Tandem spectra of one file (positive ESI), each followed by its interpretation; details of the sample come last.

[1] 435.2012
163.0754 21 C10H11O2+
167.0700 53 C9H11O3+
181.0856 100 C10H13O3+
189.0907 76 C12H13O2+
207.1015 18 C12H15O3+
257.1167 19 C16H17O3+
285.1114 34 C17H17O4+
315.1219 30 C18H19O5+
317.1385 20 C18H21O5+
343.1542 20 C20H23O5+ (loss of C3H8O3)
346.1398 23
359.1478 18 C20H23O6+ (loss of C3H8O2)
360.1560 80 C20H24O6+•
361.1648 49 C20H25O6+ (loss of C3H6O2)
Annotation: The ion is C23H31O8+. (p = 0.99). Retention time: 271 s.

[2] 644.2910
167.0705 12 C9H11O3+
181.0856 29 C10H13O3+
189.0908 26 C12H13O2+
207.1016 12 C12H15O3+
219.1008 15 C13H15O3+
285.1121 5 C17H17O4+
315.1222 7 C18H19O5+
317.1387 15 C18H21O5+
329.1379 7 C19H21O5+
343.1524 25
359.1481 7 C20H23O6+
360.1544 20
361.1638 100 C20H25O6+
435.2007 53 C23H31O8+
Annotation: Likely formula C30H42O14 ([M+NH4]+, ion C30H46NO14+). (p = 0.98). Retention time: 272 s.
Structure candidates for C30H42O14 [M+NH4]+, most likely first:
  COc1cc(C2Oc3c(OC)cc(CCCO)cc3C2COC2OC(CO)C(O)C(O)C2O)cc(OC)c1OC(CO)CO (34%)
  not listed (66%)

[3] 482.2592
69.0340 2
71.0498 3
81.0703 2
85.0290 3
87.0446 4 C4H7O2+
97.0287 6 C5H5O2+
107.0857 2
115.0390 16 C5H7O3+
127.0390 2
133.0493 16 C5H9O4+
135.1167 10 C10H15+
153.1271 100 C10H17O+
259.0807 2
464.2791 3
Annotation: Likely formula C21H36O11 ([M+NH4]+, ion C21H40NO11+). (p = 0.97). Retention time: 273 s.
Structure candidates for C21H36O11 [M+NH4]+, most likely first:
  C=CC1(C)CCC(C(C)(C)OC2OC(COC3OCC(O)(CO)C3O)C(O)C(O)C2O)O1 (13%)
  CC1(C)C2CCC(O)(COC3OC(COC4OCC(O)(CO)C4O)C(O)C(O)C3O)C1C2 (4%)
  CC1(C)OC2(C)CCC1CC2OC1OC(COC2OCC(O)(CO)C2O)C(O)C(O)C1O (4%)
  Linalool oxide D 3-[apiosyl-(1->6)-glucoside], C=CC1(C)CCC(OC2OC(COC3OCC(O)(CO)C3O)C(O)C(O)C2O)C(C)(C)O1 (4%)
  not listed (75%)

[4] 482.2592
71.0498 4 C4H7O+
81.0704 3
85.0288 4 C4H5O2+
93.0702 4 C7H9+
97.0289 5 C5H5O2+
107.0857 3
115.0393 10 C5H7O3+
127.0390 2
133.0495 8 C5H9O4+
135.1168 12 C10H15+
145.0495 2
153.1272 100 C10H17O+
295.1024 3
436.2808 2
Annotation: Likely formula C21H36O11 ([M+NH4]+, ion C21H40NO11+). (p = 0.96). Retention time: 274 s.
Structure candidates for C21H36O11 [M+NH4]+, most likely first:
  C=CC1(C)CCC(C(C)(C)OC2OC(COC3OCC(O)(CO)C3O)C(O)C(O)C2O)O1 (13%)
  CC1(C)C2CCC(O)(COC3OC(COC4OCC(O)(CO)C4O)C(O)C(O)C3O)C1C2 (4%)
  CC1(C)OC2(C)CCC1CC2OC1OC(COC2OCC(O)(CO)C2O)C(O)C(O)C1O (4%)
  Linalool oxide D 3-[apiosyl-(1->6)-glucoside], C=CC1(C)CCC(OC2OC(COC3OCC(O)(CO)C3O)C(O)C(O)C2O)C(C)(C)O1 (4%)
  not listed (75%)

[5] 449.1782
153.0180 5 C7H5O4+
287.0556 14
287.1248 94 C15H20NaO4+
449.1777 100 C21H30NaO9+ (precursor)
Annotation: Likely formula C21H30O9 ([M+Na]+, ion C21H30NaO9+). (p = 0.98). Retention time: 276 s.

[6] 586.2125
97.0287 100 C5H5O2+
153.0181 30 C7H5O4+
167.0701 16 C9H11O3+
183.0280 40 C8H7O5+
193.0487 7 C10H9O4+
221.0445 10 C11H9O5+
249.0392 65 C12H9O6+
267.0491 32 C12H11O7+
285.0601 40 C12H13O8+
337.6863 7
Annotation: Likely formula C26H32O14 ([M+NH4]+, ion C26H36NO14+). (p = 0.99). Retention time: 280 s.

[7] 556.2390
85.0290 8 C4H5O2+
131.0490 24 C9H7O+
163.0751 100 C10H11O2+
179.0700 21 C10H11O3+
181.0853 12 C10H13O3+
193.0857 24 C11H13O3+
197.0805 30 C10H13O4+
217.0859 7 C13H13O3+
223.0970 9 C12H15O4+
235.0962 10 C13H15O4+
327.1216 46
347.1479 8 C19H23O6+
359.1482 33 C20H23O6+
377.1573 14
Annotation: Likely formula C26H34O12 ([M+NH4]+, ion C26H38NO12+). (p = 0.98). Retention time: 280 s.

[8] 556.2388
131.0490 22 C9H7O+
163.0750 100 C10H11O2+
175.0755 8 C11H11O2+
179.0701 16 C10H11O3+
193.0860 8 C11H13O3+
195.0652 8 C10H11O4+
197.0806 31 C10H13O4+
217.0855 42 C13H13O3+
235.0959 37 C13H15O4+
299.1273 8 C18H19O4+
327.1223 41
341.1374 9
359.1479 33 C20H23O6+
377.1584 11 C20H25O7+
Annotation: Likely formula C26H34O12 ([M+NH4]+, ion C26H38NO12+). Class: Lignan glycosides. (p = 0.95). Retention time: 281 s.

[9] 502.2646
81.0705 14 C6H9+
95.0859 6 C7H11+
97.0649 3
121.1012 73 C9H13+
123.1168 34 C9H15+
125.0595 8 C7H9O2+
139.1115 27 C9H15O+
143.1065 4 C8H15O2+
149.0958 11 C10H13O+
153.0180 6 C7H5O4+
167.1064 100 C10H15O2+
185.1170 75 C10H17O3+
315.0719 4
329.1573 5
Annotation: Likely formula C24H36O10 ([M+NH4]+, ion C24H40NO10+). (p = 0.99). Retention time: 282 s.

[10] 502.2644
81.0703 10 C6H9+
95.0857 9 C7H11+
121.1010 71 C9H13+
123.1168 31 C9H15+
125.0598 7 C7H9O2+
135.1170 8 C10H15+
139.1112 36 C9H15O+
153.0182 24 C7H5O4+
164.1017 7
167.1064 100 C10H15O2+
183.9658 7
185.1169 73 C10H17O3+
315.0725 13
370.9593 6
Annotation: Likely formula C24H36O10 ([M+NH4]+, ion C24H40NO10+). (p = 0.99). Retention time: 283 s.

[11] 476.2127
57.0341 14 C3H5O+
61.0291 10 C2H5O2+
69.0340 22 C4H5O+
73.0289 100 C3H5O2+
85.0287 84 C4H5O2+
97.0287 75 C5H5O2+
115.0390 71 C5H7O3+
127.0387 56 C6H7O3+
133.0495 89 C5H9O4+
145.0492 82 C6H9O4+
150.0753 10 C5H12NO4+
163.0597 14 C6H11O5+
165.0906 89
259.0801 12
Annotation: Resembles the [M+NH4]+ spectrum of Glucopyranoside, 2-phenylethyl 2-O-beta-D-xylopyranosyl- (OCC1OC(OCCc2ccccc2)C(OC2OCC(O)C(O)C2O)C(O)C1O, m/z 434.2021); the precursor differs by +C2H2O. Likely C21H30O11, observed as [M+NH4]+. Treat the relationship as a lead only. Retention time: 284 s.

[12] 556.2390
74.9678 4
81.0122 4
129.8620 5
137.0597 9 C8H9O2+
163.0750 45 C10H11O2+
164.0827 15 C10H12O2+•
175.0750 21 C11H11O2+
193.0853 7 C11H13O3+
195.0650 17 C10H11O4+
217.0856 100 C13H13O3+
235.0958 71 C13H15O4+
299.1259 10
341.1381 11
359.1461 5
Annotation: Likely formula C26H34O12 ([M+NH4]+, ion C26H38NO12+). (p = 0.99). Retention time: 284 s.

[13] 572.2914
69.0704 66 C5H9+
73.0289 49 C3H5O2+
85.0288 55 C4H5O2+
97.0287 49 C5H5O2+
111.1170 57 C8H15+
115.0390 54 C5H7O3+
127.0389 34 C6H7O3+
133.0494 100 C5H9O4+
145.0493 62 C6H9O4+
163.0598 38 C6H11O5+
211.0587 20
229.0704 21 C10H13O6+
247.0796 21
265.0918 26 C10H17O8+
Annotation: Likely formula C24H42O14 ([M+NH4]+, ion C24H46NO14+). (p = 0.99). Retention time: 285 s.

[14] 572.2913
69.0704 63 C5H9+
73.0290 41 C3H5O2+
85.0288 51 C4H5O2+
97.0287 46 C5H5O2+
111.1170 51 C8H15+
115.0391 49 C5H7O3+
127.0389 36 C6H7O3+
133.0495 100 C5H9O4+
145.0493 54 C6H9O4+
163.0599 30 C6H11O5+
229.0703 20 C10H13O6+
247.0814 17 C10H15O7+
259.0804 18 C11H15O7+
265.0912 19 C10H17O8+
Annotation: Likely formula C24H42O14 ([M+NH4]+, ion C24H46NO14+). (p = 0.99). Retention time: 286 s.

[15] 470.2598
55.0549 6 C4H7+
61.0289 3
69.0341 6 C4H5O+
69.0705 76 C5H9+
81.0338 3
85.0288 100 C4H5O2+
91.0393 7 C3H7O3+
97.0287 21 C5H5O2+
99.0444 3
109.0286 7 C6H5O2+
111.1169 53 C8H15+
127.0389 46 C6H7O3+
145.0493 93 C6H9O4+
163.0598 40 C6H11O5+
Annotation: Likely formula C20H36O11 ([M+NH4]+, ion C20H40NO11+). Class: Fatty Acyls. (p = 0.99). Retention time: 291 s.

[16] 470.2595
55.0552 6 C4H7+
61.0292 5 C2H5O2+
69.0343 3
69.0705 80 C5H9+
85.0288 100 C4H5O2+
91.0391 9 C3H7O3+
97.0287 21 C5H5O2+
99.0445 4 C5H7O2+
109.0290 7 C6H5O2+
111.1169 56 C8H15+
127.0390 47 C6H7O3+
145.0493 88 C6H9O4+
163.0598 42 C6H11O5+
237.1488 3
Annotation: Likely formula C20H36O11 ([M+NH4]+, ion C20H40NO11+). Class: Fatty Acyls. (p = 0.99). Retention time: 292 s.

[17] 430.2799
98.0601 3
126.0550 3
252.1589 25 C14H22NO3+
270.1691 3
288.1798 100 C14H26NO5+
327.9518 3
412.2688 21 C22H38NO6+ (loss of H2O)
430.2795 28 C22H40NO7+ (precursor)
Annotation: Tentative composition C22H40NO7+. (p = 0.53). Retention time: 295 s.

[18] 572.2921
73.0289 76 C3H5O2+
85.0289 32 C4H5O2+
97.0286 63 C5H5O2+
115.0391 83 C5H7O3+
127.0388 22 C6H7O3+
133.0494 100 C5H9O4+
145.0495 38 C6H9O4+
169.0493 19 C8H9O4+
211.0597 39 C10H11O5+
229.0706 28 C10H13O6+
259.0811 20 C11H15O7+
265.0917 26 C10H17O8+
295.1024 21 C11H19O9+
337.6640 22
Annotation: Likely formula C24H42O14 ([M+NH4]+, ion C24H46NO14+). (p = 0.99). Retention time: 296 s.

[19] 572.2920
69.0703 24 C5H9+
73.0290 56 C3H5O2+
85.0287 39 C4H5O2+
97.0287 58 C5H5O2+
115.0392 74 C5H7O3+
127.0388 19 C6H7O3+
133.0494 100 C5H9O4+
145.0492 34 C6H9O4+
163.0598 19 C6H11O5+
211.0601 38 C10H11O5+
229.0705 25 C10H13O6+
247.0809 18 C10H15O7+
259.0805 21 C11H15O7+
265.0916 20 C10H17O8+
Annotation: Likely formula C24H42O14 ([M+NH4]+, ion C24H46NO14+). (p = 0.99). Retention time: 297 s.

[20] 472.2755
61.0291 4
69.0341 5 C4H5O+
85.0288 91 C4H5O2+
91.0394 6 C3H7O3+
97.0288 23 C5H5O2+
99.0442 4 C5H7O2+
109.0284 7 C6H5O2+
127.0389 43 C6H7O3+
145.0494 100 C6H9O4+
163.0599 42 C6H11O5+
Annotation: Likely formula C20H38O11 ([M+NH4]+, ion C20H42NO11+). Class: Fatty Acyls. (p = 0.99). Retention time: 298 s.
Structure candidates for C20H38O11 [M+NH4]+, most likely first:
  CCCCCCCCOC1OC(CO)C(OC2OC(CO)C(O)C(O)C2O)C(O)C1O (18%)
  not listed (82%)

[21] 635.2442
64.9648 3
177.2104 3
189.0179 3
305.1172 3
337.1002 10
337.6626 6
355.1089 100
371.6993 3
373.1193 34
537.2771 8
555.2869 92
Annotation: Unassigned. Retention time: 300 s.

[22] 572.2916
73.0289 42 C3H5O2+
85.0289 46 C4H5O2+
97.0287 69 C5H5O2+
115.0390 55 C5H7O3+
127.0389 26 C6H7O3+
133.0493 100 C5H9O4+
145.0492 55 C6H9O4+
163.0597 17 C6H11O5+
211.0606 37 C10H11O5+
229.0699 19 C10H13O6+
247.0810 18 C10H15O7+
259.0813 28 C11H15O7+
265.0909 16
295.1012 19
Annotation: Likely formula C24H42O14 ([M+NH4]+, ion C24H46NO14+). (p = 0.99). Retention time: 302 s.

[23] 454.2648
57.0341 4 C3H5O+
69.0705 13 C5H9+
71.0497 48 C4H7O+
75.0445 6 C3H7O2+
83.0496 8 C5H7O+
85.0288 100 C4H5O2+
111.0441 7 C6H7O2+
111.1167 9 C8H15+
127.0387 5 C6H7O3+
129.0545 65 C6H9O3+
145.0496 8 C6H9O4+
147.0649 28 C6H11O4+
164.0915 8 C6H14NO4+
255.0866 4
Annotation: Likely formula C20H36O10 ([M+NH4]+, ion C20H40NO10+). Class: Fatty Acyls. (p = 0.99). Retention time: 307 s.
Structure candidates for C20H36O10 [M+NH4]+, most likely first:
  C=CC(CCCCC)OC1OC(COC2OC(C)C(O)C(O)C2O)C(O)C(O)C1O (10%)
  not listed (90%)

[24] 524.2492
71.0496 28 C4H7O+
85.0288 46 C4H5O2+
129.0547 32 C6H9O3+
137.0597 55 C8H9O2+
151.0754 20 C9H11O2+
163.0751 18 C10H11O2+
175.0753 18 C11H11O2+
177.0907 21 C11H13O2+
287.1265 26
313.1434 24 C19H21O4+
331.1536 100 C19H23O5+
343.1525 35
367.1536 22
385.1642 17
Annotation: The ion is C26H38NO10+. Class: 2-arylbenzofuran flavonoids. (p = 1.00). Retention time: 312 s.

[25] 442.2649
57.0342 7 C3H5O+
61.0291 8 C2H5O2+
69.0340 17 C4H5O+
73.0289 58 C3H5O2+
85.0288 96 C4H5O2+
97.0286 65 C5H5O2+
115.0390 47 C5H7O3+
127.0389 54 C6H7O3+
133.0494 76 C5H9O4+
145.0492 100 C6H9O4+
163.0598 48 C6H11O5+
223.0595 10 C11H11O5+
241.0701 13 C11H13O6+
259.0808 15
Annotation: Putatively 2-octoxy-6-[[(2S,3R,4S,5R)-3,4,5-trihydroxyoxan-2-yl]oxymethyl]oxane-3,4,5-triol (C19H36O10, [M+NH4]+): CCCCCCCCOC1OC(COC2OCC(O)C(O)C2O)C(O)C(O)C1O Regioisomers cannot be ruled out by MS2. (Lipids and lipid-like molecules > Fatty Acyls). Retention time: 313 s.

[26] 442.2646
57.0342 10 C3H5O+
61.0291 8 C2H5O2+
69.0341 12 C4H5O+
73.0290 46 C3H5O2+
85.0288 77 C4H5O2+
97.0287 52 C5H5O2+
109.0285 8 C6H5O2+
115.0390 50 C5H7O3+
127.0389 48 C6H7O3+
133.0494 33 C5H9O4+
145.0493 100 C6H9O4+
163.0599 52 C6H11O5+
241.0695 8
259.0809 9
Annotation: [M+NH4]+ of 2-octoxy-6-[[(2S,3R,4S,5R)-3,4,5-trihydroxyoxan-2-yl]oxymethyl]oxane-3,4,5-triol (C19H36O10); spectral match. CCCCCCCCOC1OC(COC2OCC(O)C(O)C2O)C(O)C(O)C1O A positional isomer or stereoisomer could give the same spectrum. Class: Fatty Acyls. Retention time: 314 s.

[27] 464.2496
69.0340 15 C4H5O+
79.0547 13 C6H7+
85.0288 30 C4H5O2+
87.0445 34 C4H7O2+
93.0702 100 C7H9+
97.0287 39 C5H5O2+
107.0859 12 C8H11+
115.0390 91 C5H7O3+
127.0389 10 C6H7O3+
133.0493 97 C5H9O4+
135.1167 60 C10H15+
145.0494 16 C6H9O4+
150.0760 25 C5H12NO4+
177.1271 9 C12H17O+
Annotation: The ion is C21H38NO10+. Class: Prenol lipids. (p = 1.00). Retention time: 317 s.

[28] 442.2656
57.0342 14 C3H5O+
61.0291 6 C2H5O2+
69.0340 14 C4H5O+
73.0289 47 C3H5O2+
85.0288 88 C4H5O2+
97.0287 55 C5H5O2+
109.0285 8 C6H5O2+
115.0390 56 C5H7O3+
127.0389 49 C6H7O3+
133.0494 16 C5H9O4+
145.0493 100 C6H9O4+
163.0598 48 C6H11O5+
241.0701 8 C11H13O6+
259.0805 6
Annotation: Level 2: 2-octoxy-6-[[(2S,3R,4S,5R)-3,4,5-trihydroxyoxan-2-yl]oxymethyl]oxane-3,4,5-triol | C19H36O10 | [M+NH4]+ | CCCCCCCCOC1OC(COC2OCC(O)C(O)C2O)C(O)C(O)C1O Stereochemistry is not determined. Retention time: 317 s.

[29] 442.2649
57.0342 13 C3H5O+
61.0291 9 C2H5O2+
69.0340 13 C4H5O+
73.0289 49 C3H5O2+
85.0288 92 C4H5O2+
97.0286 58 C5H5O2+
115.0390 56 C5H7O3+
127.0389 47 C6H7O3+
133.0494 18 C5H9O4+
145.0493 100 C6H9O4+
163.0598 62 C6H11O5+
223.0600 8 C11H11O5+
241.0703 9 C11H13O6+
259.0811 7
Annotation: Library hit: 2-octoxy-6-[[(2S,3R,4S,5R)-3,4,5-trihydroxyoxan-2-yl]oxymethyl]oxane-3,4,5-triol; C19H36O10; [M+NH4]+; CCCCCCCCOC1OC(COC2OCC(O)C(O)C2O)C(O)C(O)C1O. A positional isomer or stereoisomer could give the same spectrum. Retention time: 318 s.

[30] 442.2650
57.0342 7 C3H5O+
61.0291 13 C2H5O2+
69.0342 10 C4H5O+
73.0290 35 C3H5O2+
85.0287 73 C4H5O2+
97.0287 51 C5H5O2+
115.0392 50 C5H7O3+
127.0393 35 C6H7O3+
133.0496 21 C5H9O4+
145.0492 100 C6H9O4+
163.0596 45 C6H11O5+
183.0278 7
187.1330 8
223.0602 9 C11H11O5+
Annotation: C19H36O10, seen as [M+NH4]+. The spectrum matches 2-octoxy-6-[[(2S,3R,4S,5R)-3,4,5-trihydroxyoxan-2-yl]oxymethyl]oxane-3,4,5-triol, CCCCCCCCOC1OC(COC2OCC(O)C(O)C2O)C(O)C(O)C1O (MSI level 2). A positional isomer or stereoisomer could give the same spectrum. Belongs to Lipids and lipid-like molecules / Fatty Acyls. Retention time: 319 s.

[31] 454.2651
57.0342 4 C3H5O+
69.0704 18 C5H9+
71.0497 37 C4H7O+
83.0497 10 C5H7O+
85.0288 100 C4H5O2+
97.0288 5 C5H5O2+
111.0442 15 C6H7O2+
111.1169 13 C8H15+
127.0388 13 C6H7O3+
129.0545 54 C6H9O3+
145.0494 17 C6H9O4+
147.0648 6 C6H11O4+
163.0599 6 C6H11O5+
255.0862 5
Annotation: Likely formula C20H36O10 ([M+NH4]+, ion C20H40NO10+). Class: Fatty Acyls. (p = 0.99). Retention time: 320 s.
Structure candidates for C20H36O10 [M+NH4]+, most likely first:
  C=CC(CCCCC)OC1OC(COC2OC(C)C(O)C(O)C2O)C(O)C(O)C1O (10%)
  not listed (90%)

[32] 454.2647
69.0704 20 C5H9+
71.0497 31 C4H7O+
83.0496 8 C5H7O+
85.0288 100 C4H5O2+
97.0287 4
111.0441 13 C6H7O2+
111.1167 17 C8H15+
127.0393 11 C6H7O3+
129.0546 57 C6H9O3+
145.0492 16 C6H9O4+
147.0648 6 C6H11O4+
163.0599 7 C6H11O5+
255.0857 4
273.0985 5
Annotation: Likely formula C20H36O10 ([M+NH4]+, ion C20H40NO10+). Class: Fatty Acyls. (p = 0.99). Retention time: 321 s.
Structure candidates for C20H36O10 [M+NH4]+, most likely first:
  C=CC(CCCCC)OC1OC(COC2OC(C)C(O)C(O)C2O)C(O)C(O)C1O (10%)
  not listed (90%)

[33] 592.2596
69.0339 4 C4H5O+
85.0287 3
90.9916 3
97.0287 21 C5H5O2+
108.1090 2
115.0389 11 C5H7O3+
120.8525 2
153.0179 64 C7H5O4+
171.0286 12 C7H7O5+
267.0490 3
285.0600 100 C12H13O8+
337.6743 9
Annotation: Likely formula C26H38O14 ([M+NH4]+, ion C26H42NO14+). (p = 0.96). Retention time: 324 s.

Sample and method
Species: Loropetalum chinense
Acquired on: Orbitrap Fusion
Study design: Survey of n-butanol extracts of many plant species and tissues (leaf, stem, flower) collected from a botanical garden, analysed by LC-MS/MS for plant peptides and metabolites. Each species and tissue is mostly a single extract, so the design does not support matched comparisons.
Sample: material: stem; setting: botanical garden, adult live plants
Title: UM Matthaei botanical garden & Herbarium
Tags: Plant peptides
Repository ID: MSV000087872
